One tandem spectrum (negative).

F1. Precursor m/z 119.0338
# DOMINANT, >70%
59.012 [C2H3O2- loss of C2H4O2]
# MAJOR, 30-70%
101.922
# TRACE, <10%
86.965
-> Composition C4H7O4-; not identified further.

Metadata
Species named by the depositors: Rattus norvegicus
Mass spectrometer: Thermo Q Exactive HF-X Orbitrap
Sample: method: negative ion mode, reversed phase HSS T3; chromatography: Reversed phase; ACQUITY UPLC HSS T3 (100 x 2.1mm,1.8um); material: Rat H9C2 cell line
Dataset: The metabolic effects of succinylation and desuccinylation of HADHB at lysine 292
